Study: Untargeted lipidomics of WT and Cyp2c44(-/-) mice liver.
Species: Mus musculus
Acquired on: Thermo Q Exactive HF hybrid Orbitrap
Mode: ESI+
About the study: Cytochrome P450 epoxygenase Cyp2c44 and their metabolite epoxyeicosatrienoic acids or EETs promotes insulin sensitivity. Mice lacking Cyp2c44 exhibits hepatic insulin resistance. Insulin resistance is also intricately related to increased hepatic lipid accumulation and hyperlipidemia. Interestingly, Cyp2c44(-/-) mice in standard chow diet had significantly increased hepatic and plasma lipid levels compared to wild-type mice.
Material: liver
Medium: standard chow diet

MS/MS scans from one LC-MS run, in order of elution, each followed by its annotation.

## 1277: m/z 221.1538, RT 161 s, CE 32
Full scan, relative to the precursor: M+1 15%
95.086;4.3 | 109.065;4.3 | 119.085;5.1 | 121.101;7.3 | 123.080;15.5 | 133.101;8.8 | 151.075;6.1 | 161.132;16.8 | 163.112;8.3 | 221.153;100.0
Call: The ion is C14H21O2+. Estimated probability 1.00.
Fragment ions: 221.153: precursor; 163.112: C11H15O+; 161.132: C12H17+; 151.075: C9H11O2+; 133.101: C10H13+; 119.085: C9H11+; 109.065: C7H9O+; 95.086: C7H11+

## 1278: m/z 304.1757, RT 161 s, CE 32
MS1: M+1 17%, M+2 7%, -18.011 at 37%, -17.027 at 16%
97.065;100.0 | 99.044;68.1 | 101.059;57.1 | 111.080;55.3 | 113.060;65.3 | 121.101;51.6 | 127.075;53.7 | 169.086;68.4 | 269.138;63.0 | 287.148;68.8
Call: C14H26NO6+; most likely C14H22O6 as [M+NH4]+. No structure assigned. Estimated probability 0.96.
Fragment ions: 287.148: C14H23O6+; 269.138: C14H21O5+; 169.086: C9H13O3+; 127.075: C7H11O2+; 113.060: C6H9O2+; 111.080: C7H11O+; 101.059: C5H9O2+; 99.044: C5H7O2+; 97.065: C6H9O+

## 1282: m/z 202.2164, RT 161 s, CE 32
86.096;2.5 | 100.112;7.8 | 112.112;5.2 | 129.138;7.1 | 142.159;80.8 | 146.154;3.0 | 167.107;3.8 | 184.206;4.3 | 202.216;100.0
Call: C12H28NO+; most likely C12H27NO as [M+H]+. No structure assigned. Estimated probability 0.97.
Fragment ions: 202.216: precursor; 184.206: C12H26N+; 142.159: C9H20N+; 100.112: C6H14N+
Possible structures for C12H27NO [M+H]+ (probability): 16% 4-(dibutylamino)butan-2-ol, CCCCN(CCCC)CCC(C)O (in silico); 84% not listed

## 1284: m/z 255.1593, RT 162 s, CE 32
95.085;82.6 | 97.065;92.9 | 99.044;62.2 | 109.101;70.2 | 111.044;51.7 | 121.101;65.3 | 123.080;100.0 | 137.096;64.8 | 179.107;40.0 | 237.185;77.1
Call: The ion is C14H23O4+. Estimated probability 0.97.
Fragment ions: 179.107: C11H15O2+; 137.096: C9H13O+; 111.044: C6H7O2+; 109.101: C8H13+; 99.044: C5H7O2+; 97.065: C6H9O+; 95.085: C7H11+

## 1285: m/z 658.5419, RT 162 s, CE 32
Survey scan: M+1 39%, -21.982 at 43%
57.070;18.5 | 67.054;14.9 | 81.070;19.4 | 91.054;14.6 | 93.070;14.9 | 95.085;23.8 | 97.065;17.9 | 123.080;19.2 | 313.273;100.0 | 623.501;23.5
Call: Level 3: DG 16:0_22:6 | C41H68O5 | [M+NH4]+.
Fragment ions: 623.501: C41H67O4+; 313.273: C19H37O3+; 97.065: C6H9O+; 95.085: C7H11+; 93.070: C7H9+; 91.054: C7H7+; 81.070: C6H9+; 67.054: C5H7+; 57.070: C4H9+

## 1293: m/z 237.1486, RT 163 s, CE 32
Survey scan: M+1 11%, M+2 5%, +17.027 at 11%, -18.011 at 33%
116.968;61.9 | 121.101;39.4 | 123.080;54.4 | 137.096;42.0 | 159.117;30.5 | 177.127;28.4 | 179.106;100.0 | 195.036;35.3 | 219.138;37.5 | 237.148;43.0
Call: The ion is C14H21O3+. Estimated probability 1.00.
Fragment ions: 237.148: precursor; 219.138: C14H19O2+; 179.106: C11H15O2+; 177.127: C12H17O+; 159.117: C12H15+; 137.096: C9H13O+
Possible structures for C14H20O3 [M+H]+ (probability): 23% CC(=O)C=C(C)C12OOC(C=C1C)CC2(C)C; 77% not listed

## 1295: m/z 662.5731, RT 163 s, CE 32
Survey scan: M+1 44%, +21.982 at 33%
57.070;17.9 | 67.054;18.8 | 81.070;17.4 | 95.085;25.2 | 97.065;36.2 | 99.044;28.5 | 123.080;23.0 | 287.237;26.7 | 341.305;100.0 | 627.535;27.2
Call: DG 18:0_20:4, C41H72O5, [M+NH4]+; diacylglycerol by its class-specific fragments.
Fragment ions: 627.535: C41H71O4+; 341.305: C21H41O3+; 287.237: C20H31O+; 99.044: C5H7O2+; 97.065: C6H9O+; 95.085: C7H11+; 81.070: C6H9+; 67.054: C5H7+; 57.070: C4H9+

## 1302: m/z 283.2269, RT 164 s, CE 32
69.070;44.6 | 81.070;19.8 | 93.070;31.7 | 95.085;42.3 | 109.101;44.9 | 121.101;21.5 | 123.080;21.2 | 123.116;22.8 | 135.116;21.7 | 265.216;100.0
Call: The ion is C17H31O3+. Estimated probability 0.99.
Fragment ions: 265.216: C17H29O2+; 135.116: C10H15+; 109.101: C8H13+; 95.085: C7H11+; 93.070: C7H9+; 81.070: C6H9+; 69.070: C5H9+

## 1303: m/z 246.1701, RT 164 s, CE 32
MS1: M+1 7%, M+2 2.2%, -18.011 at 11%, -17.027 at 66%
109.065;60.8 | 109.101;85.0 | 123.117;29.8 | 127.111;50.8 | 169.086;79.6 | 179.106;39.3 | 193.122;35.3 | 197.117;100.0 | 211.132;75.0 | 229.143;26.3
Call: The ion is C12H24NO4+. Estimated probability 1.00.
Fragment ions: 229.143: C12H21O4+; 211.132: C12H19O3+; 197.117: C11H17O3+; 193.122: C12H17O2+; 179.106: C11H15O2+; 169.086: C9H13O3+; 127.111: C8H15O+; 109.101: C8H13+; 109.065: C7H9O+

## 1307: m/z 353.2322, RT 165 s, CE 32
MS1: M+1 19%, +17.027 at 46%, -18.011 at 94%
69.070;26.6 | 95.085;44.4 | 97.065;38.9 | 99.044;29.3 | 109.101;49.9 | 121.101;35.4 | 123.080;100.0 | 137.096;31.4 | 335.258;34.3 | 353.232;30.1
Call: The ion is C20H33O5+. Estimated probability 1.00.
Fragment ions: 353.232: precursor; 137.096: C9H13O+; 109.101: C8H13+; 99.044: C5H7O2+; 97.065: C6H9O+; 95.085: C7H11+; 69.070: C5H9+

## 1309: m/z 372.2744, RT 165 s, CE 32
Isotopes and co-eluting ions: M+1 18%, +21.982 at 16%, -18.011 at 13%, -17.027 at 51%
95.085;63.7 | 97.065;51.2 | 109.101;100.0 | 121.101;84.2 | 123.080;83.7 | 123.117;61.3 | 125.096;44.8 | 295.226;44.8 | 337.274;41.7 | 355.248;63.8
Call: The ion is C20H38NO5+. Estimated probability 1.00.
Fragment ions: 355.248: C20H35O5+; 295.226: C18H31O3+; 125.096: C8H13O+; 109.101: C8H13+; 97.065: C6H9O+; 95.085: C7H11+

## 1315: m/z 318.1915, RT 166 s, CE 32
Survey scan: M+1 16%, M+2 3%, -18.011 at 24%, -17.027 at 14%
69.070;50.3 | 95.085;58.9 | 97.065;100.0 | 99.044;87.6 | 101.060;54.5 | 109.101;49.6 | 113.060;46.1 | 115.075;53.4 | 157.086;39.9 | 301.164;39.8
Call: The ion is C15H28NO6+. Estimated probability 0.98.
Fragment ions: 301.164: C15H25O6+; 157.086: C8H13O3+; 115.075: C6H11O2+; 113.060: C6H9O2+; 109.101: C8H13+; 101.060: C5H9O2+; 99.044: C5H7O2+; 97.065: C6H9O+; 95.085: C7H11+; 69.070: C5H9+

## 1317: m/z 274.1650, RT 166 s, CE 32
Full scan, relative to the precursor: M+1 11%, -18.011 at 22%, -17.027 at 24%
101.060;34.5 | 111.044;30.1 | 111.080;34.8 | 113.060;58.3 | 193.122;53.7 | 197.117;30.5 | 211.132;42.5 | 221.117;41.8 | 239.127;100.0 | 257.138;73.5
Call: The ion is C13H24NO5+. Estimated probability 0.99.
Fragment ions: 257.138: C13H21O5+; 239.127: C13H19O4+; 221.117: C13H17O3+; 211.132: C12H19O3+; 197.117: C11H17O3+; 193.122: C12H17O2+; 113.060: C6H9O2+; 111.080: C7H11O+; 111.044: C6H7O2+; 101.060: C5H9O2+

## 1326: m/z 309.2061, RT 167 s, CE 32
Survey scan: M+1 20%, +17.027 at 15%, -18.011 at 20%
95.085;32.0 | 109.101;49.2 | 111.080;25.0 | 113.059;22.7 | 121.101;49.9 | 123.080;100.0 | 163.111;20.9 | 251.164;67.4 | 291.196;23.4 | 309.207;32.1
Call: The ion is C18H29O4+. Estimated probability 0.98.
Fragment ions: 309.207: precursor; 291.196: C18H27O3+; 251.164: C15H23O3+; 163.111: C11H15O+; 113.059: C6H9O2+; 111.080: C7H11O+; 109.101: C8H13+; 95.085: C7H11+

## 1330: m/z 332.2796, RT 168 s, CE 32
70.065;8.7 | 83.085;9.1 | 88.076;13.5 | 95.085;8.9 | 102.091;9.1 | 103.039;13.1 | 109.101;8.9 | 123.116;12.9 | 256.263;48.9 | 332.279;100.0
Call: The ion is C18H38NO4+. Estimated probability 0.92.
Fragment ions: 332.279: precursor; 256.263: C16H34NO+; 109.101: C8H13+; 103.039: C4H7O3+; 95.085: C7H11+; 83.085: C6H11+

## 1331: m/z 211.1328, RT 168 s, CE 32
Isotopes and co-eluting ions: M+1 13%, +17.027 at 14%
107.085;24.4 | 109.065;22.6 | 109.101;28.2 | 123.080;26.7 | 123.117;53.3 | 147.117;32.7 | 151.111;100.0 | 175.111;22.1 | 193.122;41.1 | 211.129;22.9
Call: The ion is C12H19O3+. Estimated probability 1.00.
Fragment ions: 193.122: C12H17O2+; 175.111: C12H15O+; 151.111: C10H15O+; 147.117: C11H15+; 109.101: C8H13+; 109.065: C7H9O+; 107.085: C8H11+

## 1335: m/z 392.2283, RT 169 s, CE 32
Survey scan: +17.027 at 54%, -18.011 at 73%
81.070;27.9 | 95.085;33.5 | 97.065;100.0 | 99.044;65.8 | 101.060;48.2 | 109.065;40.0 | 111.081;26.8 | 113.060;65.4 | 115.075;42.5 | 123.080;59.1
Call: C18H34NO8+; most likely C18H30O8 as [M+NH4]+. No structure assigned. Estimated probability 0.96.
Fragment ions: 115.075: C6H11O2+; 113.060: C6H9O2+; 111.081: C7H11O+; 109.065: C7H9O+; 101.060: C5H9O2+; 99.044: C5H7O2+; 97.065: C6H9O+; 95.085: C7H11+; 81.070: C6H9+

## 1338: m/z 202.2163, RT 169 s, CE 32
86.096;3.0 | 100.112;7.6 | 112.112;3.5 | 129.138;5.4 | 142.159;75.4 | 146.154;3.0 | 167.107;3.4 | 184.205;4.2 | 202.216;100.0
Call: C12H28NO+; most likely C12H27NO as [M+H]+. No structure assigned. Estimated probability 0.97.
Fragment ions: 202.216: precursor; 184.205: C12H26N+; 146.154: C8H20NO+; 142.159: C9H20N+; 100.112: C6H14N+; 86.096: C5H12N+
Possible structures for C12H27NO [M+H]+ (probability): 16% 4-(dibutylamino)butan-2-ol, CCCCN(CCCC)CCC(C)O (in silico); 84% not listed

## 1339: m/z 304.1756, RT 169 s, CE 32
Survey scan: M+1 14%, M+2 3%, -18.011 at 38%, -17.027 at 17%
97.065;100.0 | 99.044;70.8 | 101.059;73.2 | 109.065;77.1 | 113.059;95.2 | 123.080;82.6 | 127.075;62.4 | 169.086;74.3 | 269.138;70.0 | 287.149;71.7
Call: The ion is C14H26NO6+. Estimated probability 0.93.
Fragment ions: 287.149: C14H23O6+; 269.138: C14H21O5+; 169.086: C9H13O3+; 127.075: C7H11O2+; 113.059: C6H9O2+; 109.065: C7H9O+; 101.059: C5H9O2+; 99.044: C5H7O2+; 97.065: C6H9O+

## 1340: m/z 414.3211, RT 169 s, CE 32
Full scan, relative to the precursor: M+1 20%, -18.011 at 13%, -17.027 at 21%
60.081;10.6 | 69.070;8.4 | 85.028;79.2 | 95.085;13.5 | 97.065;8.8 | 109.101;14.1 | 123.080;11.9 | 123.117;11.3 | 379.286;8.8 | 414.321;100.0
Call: Level 3: CAR 16:1;O | C23H43NO5 | [M+H]+.
Fragment ions: 414.321: precursor; 109.101: C8H13+; 97.065: C6H9O+; 95.085: C7H11+; 85.028: C4H5O2+; 69.070: C5H9+; 60.081: C3H10N+

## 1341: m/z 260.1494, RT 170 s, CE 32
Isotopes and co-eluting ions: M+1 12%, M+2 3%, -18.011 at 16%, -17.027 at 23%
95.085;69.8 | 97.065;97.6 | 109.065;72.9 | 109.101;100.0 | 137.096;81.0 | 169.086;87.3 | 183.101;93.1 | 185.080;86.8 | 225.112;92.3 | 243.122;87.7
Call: The ion is C12H22NO5+. Estimated probability 1.00.
Fragment ions: 243.122: C12H19O5+; 225.112: C12H17O4+; 185.080: C9H13O4+; 183.101: C10H15O3+; 169.086: C9H13O3+; 137.096: C9H13O+; 109.101: C8H13+; 109.065: C7H9O+; 97.065: C6H9O+; 95.085: C7H11+

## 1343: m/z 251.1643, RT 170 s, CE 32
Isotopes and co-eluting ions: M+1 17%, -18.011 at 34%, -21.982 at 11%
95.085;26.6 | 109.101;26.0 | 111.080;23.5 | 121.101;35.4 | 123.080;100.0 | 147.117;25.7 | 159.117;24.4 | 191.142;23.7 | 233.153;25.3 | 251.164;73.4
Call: The ion is C15H23O3+. Estimated probability 1.00.
Fragment ions: 251.164: precursor; 233.153: C15H21O2+; 191.142: C13H19O+; 159.117: C12H15+; 147.117: C11H15+; 111.080: C7H11O+; 109.101: C8H13+; 95.085: C7H11+

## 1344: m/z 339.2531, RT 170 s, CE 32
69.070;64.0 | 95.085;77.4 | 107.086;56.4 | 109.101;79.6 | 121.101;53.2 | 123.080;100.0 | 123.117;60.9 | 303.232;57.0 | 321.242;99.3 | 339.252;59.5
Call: C20H35O4+; most likely C20H34O4 as [M+H]+. No structure assigned. Estimated probability 0.81.
Fragment ions: 339.252: precursor; 321.242: C20H33O3+; 303.232: C20H31O2+; 109.101: C8H13+; 107.086: C8H11+; 95.085: C7H11+; 69.070: C5H9+

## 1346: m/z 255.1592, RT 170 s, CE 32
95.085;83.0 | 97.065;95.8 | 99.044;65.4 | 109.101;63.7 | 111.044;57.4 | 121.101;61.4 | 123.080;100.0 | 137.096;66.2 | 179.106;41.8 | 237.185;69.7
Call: The ion is C14H23O4+. Estimated probability 0.99.
Fragment ions: 179.106: C11H15O2+; 137.096: C9H13O+; 111.044: C6H7O2+; 109.101: C8H13+; 99.044: C5H7O2+; 97.065: C6H9O+; 95.085: C7H11+

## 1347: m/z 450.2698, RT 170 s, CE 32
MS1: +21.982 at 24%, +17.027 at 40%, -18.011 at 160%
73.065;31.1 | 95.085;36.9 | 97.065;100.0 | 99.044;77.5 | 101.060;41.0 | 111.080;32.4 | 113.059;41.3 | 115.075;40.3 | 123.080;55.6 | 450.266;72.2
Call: C21H40NO9+; most likely C21H36O9 as [M+NH4]+. No structure assigned. Estimated probability 0.96.
Fragment ions: 450.266: precursor; 115.075: C6H11O2+; 113.059: C6H9O2+; 111.080: C7H11O+; 101.060: C5H9O2+; 99.044: C5H7O2+; 97.065: C6H9O+; 95.085: C7H11+; 73.065: C4H9O+

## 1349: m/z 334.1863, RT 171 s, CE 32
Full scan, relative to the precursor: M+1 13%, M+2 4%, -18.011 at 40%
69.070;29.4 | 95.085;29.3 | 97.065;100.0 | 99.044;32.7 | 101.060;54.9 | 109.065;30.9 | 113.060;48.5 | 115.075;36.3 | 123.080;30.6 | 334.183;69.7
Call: C15H28NO7+; most likely C15H24O7 as [M+NH4]+. No structure assigned. Estimated probability 0.90.
Fragment ions: 334.183: precursor; 115.075: C6H11O2+; 113.060: C6H9O2+; 109.065: C7H9O+; 101.060: C5H9O2+; 99.044: C5H7O2+; 97.065: C6H9O+; 95.085: C7H11+; 69.070: C5H9+

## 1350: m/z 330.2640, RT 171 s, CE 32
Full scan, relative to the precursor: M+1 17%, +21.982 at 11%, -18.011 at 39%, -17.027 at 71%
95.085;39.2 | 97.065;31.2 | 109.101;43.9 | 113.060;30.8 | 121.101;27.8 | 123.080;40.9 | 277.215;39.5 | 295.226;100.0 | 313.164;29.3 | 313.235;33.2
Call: The ion is C18H36NO4+. Estimated probability 1.00.
Fragment ions: 313.235: C18H33O4+; 295.226: C18H31O3+; 277.215: C18H29O2+; 113.060: C6H9O2+; 109.101: C8H13+; 97.065: C6H9O+; 95.085: C7H11+

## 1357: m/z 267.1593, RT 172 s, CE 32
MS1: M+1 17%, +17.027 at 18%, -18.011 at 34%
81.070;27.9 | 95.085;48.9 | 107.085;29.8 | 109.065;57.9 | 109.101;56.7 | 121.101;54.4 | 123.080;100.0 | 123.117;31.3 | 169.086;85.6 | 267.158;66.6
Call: The ion is C15H23O4+. Estimated probability 1.00.
Fragment ions: 267.158: precursor; 169.086: C9H13O3+; 109.101: C8H13+; 109.065: C7H9O+; 107.085: C8H11+; 95.085: C7H11+; 81.070: C6H9+

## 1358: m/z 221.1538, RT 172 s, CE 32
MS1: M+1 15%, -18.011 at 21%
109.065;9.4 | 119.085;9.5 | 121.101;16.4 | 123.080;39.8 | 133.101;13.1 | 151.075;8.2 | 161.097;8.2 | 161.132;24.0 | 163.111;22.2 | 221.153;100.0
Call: The ion is C14H21O2+. Estimated probability 1.00.
Fragment ions: 221.153: precursor; 163.111: C11H15O+; 161.132: C12H17+; 161.097: C11H13O+; 151.075: C9H11O2+; 133.101: C10H13+; 119.085: C9H11+; 109.065: C7H9O+

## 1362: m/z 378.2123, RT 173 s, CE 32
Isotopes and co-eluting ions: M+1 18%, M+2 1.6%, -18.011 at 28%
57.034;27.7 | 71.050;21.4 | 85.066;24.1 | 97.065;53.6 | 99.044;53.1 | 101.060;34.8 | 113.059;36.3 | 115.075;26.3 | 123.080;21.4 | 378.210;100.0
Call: The ion is C17H32NO8+. Estimated probability 0.95.
Fragment ions: 378.210: precursor; 115.075: C6H11O2+; 113.059: C6H9O2+; 101.060: C5H9O2+; 99.044: C5H7O2+; 97.065: C6H9O+; 85.066: C5H9O+; 71.050: C4H7O+; 57.034: C3H5O+
Possible structures for C17H28O8 [M+NH4]+ (probability): 13% C(OCC(COCC1CO1)(COCC1CO1)COCC1CO1)C1CO1; 87% not listed

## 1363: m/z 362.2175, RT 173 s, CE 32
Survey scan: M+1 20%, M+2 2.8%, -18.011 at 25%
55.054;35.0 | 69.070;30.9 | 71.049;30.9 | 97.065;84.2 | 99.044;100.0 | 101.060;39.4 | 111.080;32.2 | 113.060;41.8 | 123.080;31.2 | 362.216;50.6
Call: Tentative composition C17H32NO7+. Estimated probability 0.55.
Fragment ions: 362.216: precursor; 113.060: C6H9O2+; 111.080: C7H11O+; 101.060: C5H9O2+; 99.044: C5H7O2+; 97.065: C6H9O+; 71.049: C4H7O+; 69.070: C5H9+; 55.054: C4H7+
Possible structures for C17H28O7 [M+NH4]+ (probability): 22% Monic acid A, CC(=CC(=O)O)CC1OCC(CC2OC2C(C)C(C)O)C(O)C1O; 78% not listed

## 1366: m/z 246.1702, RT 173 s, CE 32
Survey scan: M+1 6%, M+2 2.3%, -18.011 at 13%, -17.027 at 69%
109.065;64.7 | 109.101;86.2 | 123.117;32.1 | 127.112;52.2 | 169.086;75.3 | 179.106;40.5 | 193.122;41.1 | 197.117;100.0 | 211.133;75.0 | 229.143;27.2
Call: The ion is C12H24NO4+. Estimated probability 1.00.
Fragment ions: 229.143: C12H21O4+; 211.133: C12H19O3+; 197.117: C11H17O3+; 193.122: C12H17O2+; 179.106: C11H15O2+; 169.086: C9H13O3+; 127.112: C8H15O+; 109.101: C8H13+; 109.065: C7H9O+

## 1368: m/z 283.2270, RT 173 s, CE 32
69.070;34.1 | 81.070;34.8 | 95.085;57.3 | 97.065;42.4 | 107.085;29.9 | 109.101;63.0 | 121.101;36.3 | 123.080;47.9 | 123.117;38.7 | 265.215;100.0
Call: The ion is C17H31O3+. Estimated probability 0.99.
Fragment ions: 265.215: C17H29O2+; 109.101: C8H13+; 107.085: C8H11+; 97.065: C6H9O+; 95.085: C7H11+; 81.070: C6H9+; 69.070: C5H9+

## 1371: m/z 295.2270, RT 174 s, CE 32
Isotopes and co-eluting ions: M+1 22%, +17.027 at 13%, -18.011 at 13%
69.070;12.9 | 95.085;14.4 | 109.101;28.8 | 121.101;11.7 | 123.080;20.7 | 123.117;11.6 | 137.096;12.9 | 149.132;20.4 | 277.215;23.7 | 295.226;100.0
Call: The ion is C18H31O3+. Estimated probability 1.00.
Fragment ions: 295.226: precursor; 277.215: C18H29O2+; 149.132: C11H17+; 137.096: C9H13O+; 109.101: C8H13+; 95.085: C7H11+; 69.070: C5H9+

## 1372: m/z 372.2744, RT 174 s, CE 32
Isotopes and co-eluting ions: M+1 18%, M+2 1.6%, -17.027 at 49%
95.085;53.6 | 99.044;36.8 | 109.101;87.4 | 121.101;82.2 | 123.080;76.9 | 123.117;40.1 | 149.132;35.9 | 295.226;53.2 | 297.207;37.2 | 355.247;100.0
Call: The ion is C20H38NO5+. Estimated probability 1.00.
Fragment ions: 355.247: C20H35O5+; 297.207: C17H29O4+; 295.226: C18H31O3+; 149.132: C11H17+; 109.101: C8H13+; 99.044: C5H7O2+; 95.085: C7H11+

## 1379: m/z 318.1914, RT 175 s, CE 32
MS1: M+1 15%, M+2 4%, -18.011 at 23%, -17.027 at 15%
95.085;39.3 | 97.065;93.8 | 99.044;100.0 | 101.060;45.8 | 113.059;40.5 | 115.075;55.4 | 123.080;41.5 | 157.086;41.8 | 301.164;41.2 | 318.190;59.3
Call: The ion is C15H28NO6+. Estimated probability 0.98.
Fragment ions: 318.190: precursor; 301.164: C15H25O6+; 157.086: C8H13O3+; 115.075: C6H11O2+; 113.059: C6H9O2+; 101.060: C5H9O2+; 99.044: C5H7O2+; 97.065: C6H9O+; 95.085: C7H11+

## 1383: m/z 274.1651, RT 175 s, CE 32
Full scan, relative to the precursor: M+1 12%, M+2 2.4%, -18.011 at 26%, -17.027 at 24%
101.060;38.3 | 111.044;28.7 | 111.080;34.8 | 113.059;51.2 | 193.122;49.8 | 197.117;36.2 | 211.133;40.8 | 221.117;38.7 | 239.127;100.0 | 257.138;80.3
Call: The ion is C13H24NO5+. Estimated probability 0.99.
Fragment ions: 257.138: C13H21O5+; 239.127: C13H19O4+; 221.117: C13H17O3+; 211.133: C12H19O3+; 197.117: C11H17O3+; 193.122: C12H17O2+; 113.059: C6H9O2+; 111.080: C7H11O+; 111.044: C6H7O2+; 101.060: C5H9O2+

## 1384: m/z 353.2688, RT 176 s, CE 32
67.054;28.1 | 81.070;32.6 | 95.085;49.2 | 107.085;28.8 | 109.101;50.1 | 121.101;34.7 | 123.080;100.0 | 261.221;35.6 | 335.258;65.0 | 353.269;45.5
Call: C21H37O4+; most likely C21H36O4 as [M+H]+. No structure assigned. Estimated probability 0.73.
Fragment ions: 353.269: precursor; 335.258: C21H35O3+; 261.221: C18H29O+; 109.101: C8H13+; 107.085: C8H11+; 95.085: C7H11+; 81.070: C6H9+; 67.054: C5H7+
